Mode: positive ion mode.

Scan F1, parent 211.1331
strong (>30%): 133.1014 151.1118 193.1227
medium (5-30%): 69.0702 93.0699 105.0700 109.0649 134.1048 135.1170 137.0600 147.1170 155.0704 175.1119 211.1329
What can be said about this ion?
The precursor loses H2O (water) to 193.1227, C2H4O2 (acetic acid) to 151.1118. Putatively Jasmonic acid (C12H18O3, [M+H]+): CCC=CCC1C(=O)CCC1CC(=O)O. Eluted at 2.6 min.

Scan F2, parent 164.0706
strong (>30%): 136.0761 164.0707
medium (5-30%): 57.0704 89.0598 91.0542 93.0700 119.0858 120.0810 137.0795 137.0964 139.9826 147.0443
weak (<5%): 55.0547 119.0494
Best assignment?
Fragment formulas: 147.0443 C9H7O2+, 136.0761 C8H10NO+, 120.0810 C8H10N+, 119.0494 C8H7O+, 93.0700 C7H9+, 91.0542 C7H7+. Ion formula C9H10NO2+; adduct and structure open. (p = 0.95). Eluted at 2.7 min.

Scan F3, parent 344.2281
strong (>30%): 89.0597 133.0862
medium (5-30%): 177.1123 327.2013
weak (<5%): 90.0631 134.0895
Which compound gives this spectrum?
Fragments: 327.2013 C14H31O8+, 133.0862 C6H13O3+, 89.0597 C4H9O2+. [M+NH4]+ of C14H30O8: heptaethylene glycol, OCCOCCOCCOCCOCCOCCOCCO. Likely class: Organooxygen compounds. (p = 0.96). Eluted at 2.2 min.
Ranked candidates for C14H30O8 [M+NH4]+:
- heptaethylene glycol, OCCOCCOCCOCCOCCOCCOCCO 96%
- none of these 4%

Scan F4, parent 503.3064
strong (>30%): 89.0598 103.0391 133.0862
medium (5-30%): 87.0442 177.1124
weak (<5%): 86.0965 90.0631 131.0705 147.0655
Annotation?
[M+H]+, C22H46O12, C(COCCOCCO)OCCOCCOCCOCCOCCOCCOCCOCCO, undecaethylene glycol [level 2]. (Organic oxygen compounds / Organooxygen compounds). Eluted at 2.7 min.

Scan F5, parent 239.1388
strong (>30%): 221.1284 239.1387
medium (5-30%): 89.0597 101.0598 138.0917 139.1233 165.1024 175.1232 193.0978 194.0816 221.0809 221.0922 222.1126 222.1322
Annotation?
Fragments: 221.1284 C12H17N2O2+, 175.1232 C11H15N2+. Ion formula C12H19N2O3+; adduct and structure open. (p = 0.98). Eluted at 2.2 min.

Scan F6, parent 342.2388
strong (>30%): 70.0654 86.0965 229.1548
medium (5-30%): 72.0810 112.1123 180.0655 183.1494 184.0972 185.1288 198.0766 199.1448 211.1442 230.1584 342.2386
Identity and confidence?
Marker ions: 86.0965 leucine/isoleucine immonium, 70.0654 pyrrolinium (proline/pyrrolidine immonium). Level 3: C17H31N3O4 | [M+H]+ | diprotin A or isomer | CCC(C)C(N)C(=O)N1CCCC1C(=O)NC(C(=O)O)C(C)CC. Compound class: Organic acids and derivatives / Carboxylic acids and derivatives. Eluted at 2.5 min.

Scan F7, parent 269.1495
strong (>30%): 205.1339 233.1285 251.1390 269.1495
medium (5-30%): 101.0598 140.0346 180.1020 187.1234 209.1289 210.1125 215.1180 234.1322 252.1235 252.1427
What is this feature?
Main product ions: 251.1390 C13H19N2O3+, 233.1285 C13H17N2O2+, 205.1339 C12H17N2O+. C13H21N2O4+; most likely C13H20N2O4 as [M+H]+. No structure assigned. (p = 0.79). Eluted at 2.2 min.

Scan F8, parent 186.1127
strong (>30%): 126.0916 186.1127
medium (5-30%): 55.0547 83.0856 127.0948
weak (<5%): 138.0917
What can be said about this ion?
Fragments: 138.0917 C8H12NO+, 126.0916 C7H12NO+, 83.0856 C6H11+, 55.0547 C4H7+. Ion formula C9H16NO3+; adduct and structure open. (p = 0.99). Eluted at 2.6 min.

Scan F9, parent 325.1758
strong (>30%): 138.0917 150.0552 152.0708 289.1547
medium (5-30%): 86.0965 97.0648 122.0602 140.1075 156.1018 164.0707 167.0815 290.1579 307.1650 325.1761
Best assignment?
Fragments: 307.1650 C16H23N2O4+, 289.1547 C16H21N2O3+, 164.0707 C9H10NO2+, 152.0708 C8H10NO2+, 150.0552 C8H8NO2+, 138.0917 C8H12NO+. C16H25N2O5+; most likely C16H24N2O5 as [M+H]+. No structure assigned. (p = 0.75). Eluted at 2.6 min.

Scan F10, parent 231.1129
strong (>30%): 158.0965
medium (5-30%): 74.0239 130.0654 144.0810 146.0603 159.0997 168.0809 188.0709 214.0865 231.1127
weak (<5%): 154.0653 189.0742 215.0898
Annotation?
Assigned ions: 214.0865 C13H12NO2+, 188.0709 C11H10NO2+, 158.0965 C11H12N+. [M+H]+, C13H14N2O2, CC1NC(C(=O)O)Cc2c1[nH]c1ccccc21, Tetrahydroharman-3-carboxylic acid [level 2]. Eluted at 2.3 min.

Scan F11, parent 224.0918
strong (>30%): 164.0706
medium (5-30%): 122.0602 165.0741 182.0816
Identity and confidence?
Assigned ions: 182.0816 C9H12NO3+, 164.0706 C9H10NO2+, 122.0602 C7H8NO+. C11H14NO4+; most likely C11H13NO4 as [M+H]+. No structure assigned. Likely class: Phenylpropanoic acids. (p = 1.00). Eluted at 2.3 min.
Ranked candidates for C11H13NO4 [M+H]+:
- 3-(3-acetamido-4-hydroxyphenyl)propanoic acid, CC(=O)Nc1cc(CCC(=O)O)ccc1O 26%
- none of these 74%

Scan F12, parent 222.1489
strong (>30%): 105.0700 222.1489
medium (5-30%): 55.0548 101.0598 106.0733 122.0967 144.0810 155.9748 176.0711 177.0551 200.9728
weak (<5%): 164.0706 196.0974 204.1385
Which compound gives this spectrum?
Ion formula C13H20NO2+; adduct and structure open. (p = 1.00). Eluted at 2.2 min.

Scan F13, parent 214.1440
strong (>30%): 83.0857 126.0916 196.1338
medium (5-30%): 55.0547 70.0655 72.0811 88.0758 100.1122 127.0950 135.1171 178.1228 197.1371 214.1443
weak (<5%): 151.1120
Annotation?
Ion formula C11H20NO3+; adduct and structure open. (p = 1.00). Eluted at 2.7 min.

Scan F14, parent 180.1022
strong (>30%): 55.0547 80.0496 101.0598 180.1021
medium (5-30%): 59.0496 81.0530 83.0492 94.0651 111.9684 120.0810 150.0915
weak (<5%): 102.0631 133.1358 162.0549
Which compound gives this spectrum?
Fragments: 150.0915 C9H12NO+, 101.0598 C5H9O2+, 80.0496 C5H6N+, 55.0547 C4H7+. Ion formula C10H14NO2+; adduct and structure open. (p = 0.99). Eluted at 2.3 min.

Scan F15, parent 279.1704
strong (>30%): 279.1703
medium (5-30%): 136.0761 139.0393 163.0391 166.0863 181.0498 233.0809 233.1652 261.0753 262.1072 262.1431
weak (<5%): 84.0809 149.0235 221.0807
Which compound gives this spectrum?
Fragments: 139.0393 C7H7O3+, 136.0761 C8H10NO+. Ion formula probably C15H23N2O3+. (p = 0.81). Eluted at 2.2 min.

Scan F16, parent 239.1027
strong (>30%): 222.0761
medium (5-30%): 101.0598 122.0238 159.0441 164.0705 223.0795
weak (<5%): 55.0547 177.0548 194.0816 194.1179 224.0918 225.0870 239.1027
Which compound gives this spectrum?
Fragments: 225.0870 C10H13N2O4+, 222.0761 C11H12NO4+, 164.0705 C9H10NO2+, 159.0441 C10H7O2+, 122.0238 C6H4NO2+, 101.0598 C5H9O2+. Ion formula C11H15N2O4+; adduct and structure open. (p = 0.97). Eluted at 2.3 min.

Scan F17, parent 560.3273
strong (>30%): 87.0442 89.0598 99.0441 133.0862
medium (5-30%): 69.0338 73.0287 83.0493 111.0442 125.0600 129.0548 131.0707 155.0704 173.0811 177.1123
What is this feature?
Fragments: 133.0862 C6H13O3+, 89.0598 C4H9O2+. C24H50NO13+; most likely C24H46O13 as [M+NH4]+. No structure assigned. (p = 0.98). Eluted at 2.7 min.

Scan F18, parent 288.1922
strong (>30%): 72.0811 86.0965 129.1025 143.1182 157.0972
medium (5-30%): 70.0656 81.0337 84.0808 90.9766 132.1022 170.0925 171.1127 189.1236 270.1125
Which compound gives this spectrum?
Assigned ions: 129.1025 C6H13N2O+, 86.0965 C5H12N+, 72.0811 C4H10N+. C13H26N3O4+; most likely C13H25N3O4 as [M+H]+. No structure assigned. (p = 0.95). Eluted at 2.1 min.
Ranked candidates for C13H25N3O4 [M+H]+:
- Gly-Ile-Val, CCC(C)C(NC(=O)CN)C(=O)NC(C(=O)O)C(C)C 7%
- Gly-Val-Ile, CCC(C)C(NC(=O)C(NC(=O)CN)C(C)C)C(=O)O 6%
- none of these 87%

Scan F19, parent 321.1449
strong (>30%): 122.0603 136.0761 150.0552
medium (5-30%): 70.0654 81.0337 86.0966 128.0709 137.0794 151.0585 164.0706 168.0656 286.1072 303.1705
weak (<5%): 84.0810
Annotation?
Peaks explained: 150.0552 C8H8NO2+, 136.0761 C8H10NO+. Ion formula probably C16H21N2O5+. (p = 0.56). Eluted at 2.6 min.
Ranked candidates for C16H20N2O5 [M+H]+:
- CC1=C(O)C(=CO)C(CO)=CN1Cc1cnc(C)c(O)c1CO 7%
- Cc1ncc(Cc2nc(C)c(O)c(CO)c2CO)c(CO)c1O 4%
- Cc1ncc(CO)c(Cc2nc(C)c(O)c(CO)c2CO)c1O 4%
- CC1=C(O)C(=CO)C(CO)=CN1Cc1c(CO)cnc(C)c1O 3%
- none of these 82%

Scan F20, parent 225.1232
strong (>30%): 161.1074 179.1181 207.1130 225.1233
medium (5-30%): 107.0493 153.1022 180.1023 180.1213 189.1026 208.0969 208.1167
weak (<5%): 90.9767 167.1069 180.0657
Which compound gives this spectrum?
Assigned ions: 207.1130 C11H15N2O2+, 179.1181 C10H15N2O+, 161.1074 C10H13N2+. Ion formula C11H17N2O3+; adduct and structure open. (p = 1.00). Eluted at 2.1 min.

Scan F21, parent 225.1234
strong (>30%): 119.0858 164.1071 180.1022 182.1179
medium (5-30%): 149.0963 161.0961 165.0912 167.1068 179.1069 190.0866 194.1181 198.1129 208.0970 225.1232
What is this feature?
Fragments: 182.1179 C10H16NO2+, 180.1022 C10H14NO2+, 164.1071 C10H14NO+, 119.0858 C9H11+. C11H17N2O3+; most likely C11H16N2O3 as [M+H]+. No structure assigned. (p = 0.74). Eluted at 2.6 min.

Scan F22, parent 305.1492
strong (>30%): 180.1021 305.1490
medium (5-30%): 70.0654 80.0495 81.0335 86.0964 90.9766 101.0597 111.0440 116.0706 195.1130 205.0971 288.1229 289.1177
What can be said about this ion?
Ion formula probably C16H21N2O4+. (p = 0.79). Eluted at 2.1 min.

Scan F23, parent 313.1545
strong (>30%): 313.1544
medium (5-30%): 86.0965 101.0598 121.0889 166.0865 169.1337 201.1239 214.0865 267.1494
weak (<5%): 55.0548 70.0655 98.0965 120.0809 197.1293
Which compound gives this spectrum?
Assigned ions: 214.0865 C13H12NO2+, 166.0865 C9H12NO2+. C18H21N2O3+; most likely C18H20N2O3 as [M+H]+. No structure assigned. (p = 0.83). Eluted at 2.4 min.
Ranked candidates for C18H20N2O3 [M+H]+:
- Cc1ccc(NC(=O)NC(Cc2ccccc2)C(=O)O)cc1C 11%
- Cc1cccc(NC(=O)NC(Cc2ccccc2)C(=O)O)c1C 6%
- Phe-Phe, NC(Cc1ccccc1)C(=O)NC(Cc1ccccc1)C(=O)O 5%
- none of these 78%

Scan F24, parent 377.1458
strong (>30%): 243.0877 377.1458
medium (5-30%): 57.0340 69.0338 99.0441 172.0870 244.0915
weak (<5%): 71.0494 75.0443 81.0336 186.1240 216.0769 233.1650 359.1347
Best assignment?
Main product ions: 243.0877 C12H11N4O2+, 69.0338 C4H5O+. Neutral formula C17H20N4O6 ([M+H]+); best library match Riboflavin, SMILES Cc1cc2nc3c(=O)[nH]c(=O)nc-3n(CC(O)C(O)C(O)CO)c2cc1C. A positional isomer or stereoisomer could give the same spectrum. (Organoheterocyclic compounds > Pteridines and derivatives). Eluted at 2.4 min.

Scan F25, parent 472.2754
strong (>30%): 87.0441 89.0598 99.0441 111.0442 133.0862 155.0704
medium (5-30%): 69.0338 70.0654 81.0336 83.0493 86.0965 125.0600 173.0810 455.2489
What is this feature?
Ion formula C20H42NO11+; adduct and structure open. (p = 0.97). Eluted at 2.5 min.

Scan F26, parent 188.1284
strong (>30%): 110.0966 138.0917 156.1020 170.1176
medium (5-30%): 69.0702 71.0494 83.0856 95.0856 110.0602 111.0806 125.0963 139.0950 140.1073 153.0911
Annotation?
Fragment formulas: 170.1176 C9H16NO2+, 156.1020 C8H14NO2+, 138.0917 C8H12NO+, 110.0966 C7H12N+. C9H18NO3+; most likely C9H17NO3 as [M+H]+. No structure assigned. (p = 0.95). Eluted at 2.4 min.

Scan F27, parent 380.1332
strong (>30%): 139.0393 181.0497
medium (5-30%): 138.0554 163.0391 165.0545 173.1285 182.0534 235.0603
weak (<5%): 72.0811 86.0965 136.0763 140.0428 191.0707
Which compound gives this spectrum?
C18H22NO8+; most likely C18H18O8 as [M+NH4]+. No structure assigned. (p = 0.97). Eluted at 2.1 min.

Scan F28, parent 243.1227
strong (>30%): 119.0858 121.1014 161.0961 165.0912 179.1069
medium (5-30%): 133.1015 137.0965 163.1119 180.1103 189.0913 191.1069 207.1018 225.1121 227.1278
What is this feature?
Fragments: 179.1069 C11H15O2+, 165.0912 C10H13O2+, 161.0961 C11H13O+, 137.0965 C9H13O+, 121.1014 C9H13+, 119.0858 C9H11+. Ion formula C12H19O5+; adduct and structure open. (p = 1.00). Eluted at 2.7 min.

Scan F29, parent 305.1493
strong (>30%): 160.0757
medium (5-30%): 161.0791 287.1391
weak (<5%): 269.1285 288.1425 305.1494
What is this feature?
Main product ions: 287.1391 C16H19N2O3+, 160.0757 C10H10NO+. Ion formula C16H21N2O4+; adduct and structure open. Likely class: Indoles and derivatives. (p = 1.00). Eluted at 2.6 min.

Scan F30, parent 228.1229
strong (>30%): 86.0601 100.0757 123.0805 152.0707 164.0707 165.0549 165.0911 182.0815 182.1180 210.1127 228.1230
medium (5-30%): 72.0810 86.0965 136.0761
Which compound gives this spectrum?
Ion formula C11H18NO4+; adduct and structure open. (p = 0.99). Eluted at 2.4 min.

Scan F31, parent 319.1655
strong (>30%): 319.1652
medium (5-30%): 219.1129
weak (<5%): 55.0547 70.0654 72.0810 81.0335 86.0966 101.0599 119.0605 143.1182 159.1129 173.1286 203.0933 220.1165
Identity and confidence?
Fragments: 219.1129 C12H15N2O2+, 173.1286 C8H17N2O2+, 119.0605 C7H7N2+, 101.0599 C5H9O2+, 86.0966 C5H12N+, 55.0547 C4H7+. Ion formula probably C17H23N2O4+. (p = 0.50). Eluted at 2.2 min.
Ranked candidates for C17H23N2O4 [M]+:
- O=C(O)CCCCn1c[n+](CCCCC(=O)O)c2ccccc21 (in silico) 15%
- none of these 85%

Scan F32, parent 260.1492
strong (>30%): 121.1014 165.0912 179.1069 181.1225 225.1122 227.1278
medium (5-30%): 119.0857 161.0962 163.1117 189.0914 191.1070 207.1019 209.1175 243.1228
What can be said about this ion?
Assigned ions: 225.1122 C12H17O4+, 181.1225 C11H17O2+, 179.1069 C11H15O2+, 121.1014 C9H13+. Ion formula C12H22NO5+; adduct and structure open. (p = 1.00). Eluted at 2.7 min.

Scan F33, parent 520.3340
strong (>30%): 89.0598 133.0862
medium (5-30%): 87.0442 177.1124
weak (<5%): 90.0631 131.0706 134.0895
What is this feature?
Main product ions: 177.1124 C8H17O4+, 133.0862 C6H13O3+, 131.0706 C6H11O3+, 89.0598 C4H9O2+, 87.0442 C4H7O2+. [M+NH4]+ of undecaethylene glycol (C22H46O12); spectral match. O(CCOCCOCCOCCO)CCOCCOCCOCCOCCOCCOCCO. Class: Organic oxygen compounds > Organooxygen compounds. Eluted at 2.7 min.
